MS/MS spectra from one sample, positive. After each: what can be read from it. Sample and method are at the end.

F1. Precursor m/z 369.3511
109.1009/3%[C8H13+] 119.0864/5%[C9H11+] 121.1020/3%[C9H13+] 147.1182/10%[C11H15+] 149.1344/4% 161.1332/12%[C12H17+] 175.1481/5%[C13H19+] 179.1815/4% 189.1654/3%[C14H21+] 243.2132/4% 273.2549/3% 287.2792/7% 309.0013/4% 369.3518/100%[C27H45+ precursor]
Assignment: Ion formula C27H45+; adduct and structure open. Retention time: 10.8 min.
Ranked candidates: 0.14 CC(C)CCCC(C)C1CCC2C3C=CC4=CCCCC4(C)C3CCC12C as [M+H]+ | 0.10 Cholesterol, CC(C)CCCC(C)C1CCC2C3CC=C4CC(O)CCC4(C)C3CCC12C as [M+H-H2O]+ | 0.76 not listed

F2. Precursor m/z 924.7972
287.2370/1%[C20H31O+] 313.2546/5%[C22H33O+] 339.2886/3%[C21H39O3+] 575.5019/3%[C37H67O4+] 577.5186/27%[C37H69O4+] 601.5175/3%[C39H69O4+] 603.5328/17%[C39H71O4+] 623.4996/2%[C41H67O4+] 625.5173/26%[C41H69O4+] 627.5319/4%[C41H71O4+] 651.5332/24%[C43H71O4+] 889.7603/1%[C59H101O5+ (H2O + NH3 lost)] 907.7719/23%[C59H103O6+ (NH3 lost)] 924.7951/100%[C59H106NO6+ precursor]
Assignment: Level 3: TG 56:6 | C59H102O6 | [M+NH4]+. Retention time: 10.4 min.

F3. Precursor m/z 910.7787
262.2538/2%[C18H32N+] 311.2360/1%[C22H31O+] 565.5146/27% 577.5118/1% 589.5126/2% 591.5361/2%[C38H71O4+] 611.4974/1% 623.4996/7%[C41H67O4+] 628.5987/3% 630.6152/14%[C42H80NO2+] 637.5162/5%[C42H69O4+] 828.7106/21%[C52H94NO6+ (C6H10 lost)] 893.7512/5% 910.7792/100%[C58H104NO6+ precursor]
Assignment: Level 4: C58H104NO6+. Retention time: 10.4 min.

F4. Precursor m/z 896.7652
239.2375/5%[C16H31O+] 293.2268/6%[C22H29+] 311.2371/12%[C22H31O+] 313.2737/9%[C19H37O3+] 367.2755/2% 551.5001/100%[C35H67O4+] 577.5159/3% 623.5009/64%[C41H67O4+] 861.7248/2% 879.7391/26%[C57H99O6+ (NH3 lost)] 893.8806/4% 896.7625/95%[C57H102NO6+ precursor]
Assignment: Level 3: TG 54:6 | C57H98O6 | [M+NH4]+. Only the total of carbons and double bonds is known. Retention time: 10.3 min.

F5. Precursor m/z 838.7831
537.4852/13%[C34H65O4+] 551.4975/38% 565.5155/75% 579.5308/12% 593.5447/5% 838.7794/100%[C52H104NO6+ precursor]
Assignment: Level 3: TG 49:0 | C52H100O6 | [M+NH4]+. Only the total of carbons and double bonds is known. Retention time: 10.7 min.

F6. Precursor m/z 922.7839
269.2264/1%[C20H29+] 287.2371/2%[C20H31O+] 313.2510/2%[C22H33O+] 337.2736/2%[C21H37O3+] 339.2887/3%[C21H39O3+] 575.5011/14%[C37H67O4+] 601.5167/25%[C39H69O4+] 603.5328/9%[C39H71O4+] 623.5013/12%[C41H67O4+] 625.5170/16%[C41H69O4+] 649.5148/13% 905.7576/17%[C59H101O6+ (NH3 lost)] 919.8188/1% 922.7798/100%[C59H104NO6+ precursor]
Assignment: Level 3: TG 56:7 | C59H100O6 | [M+NH4]+. Retention time: 10.3 min.

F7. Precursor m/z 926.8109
203.1787/2%[C15H23+] 269.2253/2%[C20H29+] 287.2367/4%[C20H31O+] 313.2578/2% 339.2884/2%[C21H39O3+] 341.3040/3%[C21H41O3+] 579.5303/11% 603.5317/2%[C39H71O4+] 605.5466/33% 625.5154/19%[C41H69O4+] 627.5307/11% 653.5458/10% 909.7821/14% 926.8085/100%[C59H108NO6+ precursor]
Assignment: Precursor ion composition C59H108NO6+; no structure assigned. Retention time: 10.7 min.

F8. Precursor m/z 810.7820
184.0744/2% 509.4940/3% 537.5221/100%[C35H69O3+] 551.5023/12% 565.5544/14%[C37H73O3+] 793.7616/10%[C51H101O5+ (NH3 lost)] 810.7872/31%[C51H104NO5+ precursor]
Assignment: Tentative composition C51H104NO5+. Retention time: 11.0 min.

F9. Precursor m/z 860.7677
537.4828/2% 561.4857/17%[C36H65O4+] 563.4999/21% 565.5165/3%[C36H69O4+] 573.4852/5%[C37H65O4+] 575.5013/20%[C37H67O4+] 577.5169/4%[C37H69O4+] 587.5006/14%[C38H67O4+] 589.5156/14%[C38H69O4+] 601.5152/10% 603.5347/4%[C39H71O4+] 842.8254/2% 843.7385/4%[C54H99O6+ (NH3 lost)] 860.7663/100%[C54H102NO6+ precursor]
Assignment: triacylglycerol; TG 51:3; C54H98O6; [M+NH4]+. Retention time: 10.4 min.

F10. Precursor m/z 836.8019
535.5103/2% 537.5205/41% 549.4860/4% 551.5025/4% 563.5384/100%[C37H71O3+] 565.5547/15%[C37H73O3+] 577.5168/13% 591.5707/8%[C39H75O3+] 651.5365/2% 819.7775/14%[C53H103O5+ (NH3 lost)] 836.8060/50%[C53H106NO5+ precursor]
Assignment: Tentative composition C53H106NO5+. Retention time: 11.0 min.

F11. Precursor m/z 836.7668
313.2732/2%[C19H37O3+] 535.4693/6%[C34H63O4+] 537.4838/18% 549.4863/13%[C35H65O4+] 551.5012/16%[C35H67O4+] 563.5014/40%[C36H67O4+] 565.5166/24%[C36H69O4+] 577.5154/18% 579.5320/3%[C37H71O4+] 591.5324/3%[C38H71O4+] 593.5436/1% 651.5299/1% 836.7658/100%[C52H102NO6+ precursor]
Assignment: Level 3: TG 49:1 | C52H98O6 | [M+NH4]+. Sum composition; the individual chains are not resolved. Retention time: 10.6 min.

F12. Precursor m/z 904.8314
265.2529/3% 575.5009/2% 577.5173/24%[C37H69O4+] 579.5309/3% 603.5325/77%[C39H71O4+] 605.5471/100%[C39H73O4+] 607.5611/5% 631.5634/27%[C41H75O4+] 887.8007/7% 901.9205/2% 904.8254/93%[C57H110NO6+ precursor]
Assignment: Lipid: TG 54:2 (C57H106O6, [M+NH4]+). Sum composition; the individual chains are not resolved. Retention time: 10.9 min.

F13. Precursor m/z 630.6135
250.2540/4%[C17H32N+] 262.2274/1% 262.2539/47%[C18H32N+] 264.2683/4%[C18H34N+] 280.2589/11% 357.0613/2% 368.4012/6% 570.2964/4% 600.5975/1% 612.6077/11%[C42H78NO+ (H2O lost)] 612.6365/2% 630.6160/100%[C42H80NO2+ precursor]
Assignment: C42H80NO2+; most likely C42H81NO3 as [M+H-H2O]+. No structure assigned. Retention time: 10.8 min.

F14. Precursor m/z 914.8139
264.2676/3%[C18H34N+] 589.5113/3%[C37H67NO4+•] 591.5260/2% 599.5021/5%[C39H67O4+] 601.5154/11%[C39H69O4+] 603.5300/10% 612.6035/4% 615.5323/14%[C40H71O4+] 617.5440/24% 629.5522/3%[C41H73O4+] 856.7433/2%[C54H98NO6+ (C4H10 lost)] 896.8740/19% 897.7891/10%[C58H105O6+ (NH3 lost)] 914.8093/100%[C58H108NO6+ precursor]
Assignment: triacylglycerol; TG 55:4; C58H104O6; [M+NH4]+. Retention time: 10.6 min.

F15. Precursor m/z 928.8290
289.2533/1%[C20H33O+] 579.5342/3%[C37H71O4+] 599.5050/6%[C39H67O4+] 601.5203/4%[C39H69O4+] 603.5344/4%[C39H71O4+] 605.5496/10%[C39H73O4+] 627.5335/16%[C41H71O4+] 629.5491/18%[C41H73O4+] 631.5645/14%[C41H75O4+] 633.5767/1% 655.5668/5%[C43H75O4+] 893.7914/2%[C59H105O5+ (H2O + NH3 lost)] 911.8009/12%[C59H107O6+ (NH3 lost)] 928.8302/100%[C59H110NO6+ precursor]
Assignment: [M+NH4]+ of TG 56:4, C59H106O6 (rule-based lipid annotation). Retention time: 10.8 min.

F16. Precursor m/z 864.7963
537.4910/1% 549.4855/2%[C35H65O4+] 551.5004/3%[C35H67O4+] 563.4998/13% 565.5176/35%[C36H69O4+] 577.5175/32%[C37H69O4+] 579.5312/7%[C37H71O4+] 591.5342/38%[C38H71O4+] 593.5497/6%[C38H73O4+] 605.5488/7%[C39H73O4+] 619.5604/2% 806.5662/2% 847.7791/1% 864.7980/100%[C54H106NO6+ precursor]
Assignment: triacylglycerol; TG 51:1; C54H102O6; [M+NH4]+. Retention time: 10.8 min.

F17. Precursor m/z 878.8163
239.2370/2% 265.2527/3% 551.5024/11%[C35H67O4+] 577.5164/100%[C37H69O4+] 579.5316/92%[C37H71O4+] 605.5474/100%[C39H73O4+] 607.5619/4% 861.7864/4%[C55H105O6+ (NH3 lost)] 875.9902/3% 878.8106/88%[C55H108NO6+ precursor]
Assignment: Level 3: TG 52:1 | C55H104O6 | [M+NH4]+. Retention time: 10.9 min.

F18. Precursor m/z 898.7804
263.2371/4%[C18H31O+] 339.2889/3% 551.5022/8%[C35H67O4+] 552.5051/18% 553.5079/16% 599.5009/74%[C39H67O4+] 601.5154/91%[C39H69O4+] 603.5317/10%[C39H71O4+] 624.5040/7% 625.5092/10%[C40H67NO4+•] 863.7427/5% 881.7556/51%[C57H101O6+ (NH3 lost)] 895.8789/4% 898.7778/100%[C57H104NO6+ precursor]
Assignment: Lipid: TG 54:5 (C57H100O6, [M+NH4]+). Only the total of carbons and double bonds is known. Retention time: 10.3 min.

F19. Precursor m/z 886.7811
575.4999/6%[C37H67O4+] 577.5157/5%[C37H69O4+] 587.5007/13%[C38H67O4+] 589.5127/34% 591.5359/4%[C38H71O4+] 599.4991/14% 601.5172/14%[C39H69O4+] 603.5294/6% 612.6035/2% 613.5166/3%[C40H69O4+] 615.5334/2%[C40H71O4+] 868.8390/11% 869.7557/8%[C56H101O6+ (NH3 lost)] 886.7825/100%[C56H104NO6+ precursor]
Assignment: Lipid: TG 53:4 (C56H100O6, [M+NH4]+). Retention time: 10.4 min.

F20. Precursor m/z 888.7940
264.2679/8%[C18H34N+] 575.5002/4%[C37H67O4+] 577.5147/10% 587.5016/4%[C38H67O4+] 589.5156/20%[C38H69O4+] 591.5329/15%[C38H71O4+] 601.5143/13% 603.5323/15%[C39H71O4+] 614.6213/8%[C42H80NO+] 615.5302/4% 617.5465/4% 870.8572/43% 871.7685/4% 888.7958/100%[C56H106NO6+ precursor]
Assignment: Level 3: TG 53:3 | C56H102O6 | [M+NH4]+. Retention time: 10.6 min.

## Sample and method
Species: Mus musculus
Genotype: db/db diabetic
Health: diabetic
Material: Kidney
Method: positive ion mode
Title: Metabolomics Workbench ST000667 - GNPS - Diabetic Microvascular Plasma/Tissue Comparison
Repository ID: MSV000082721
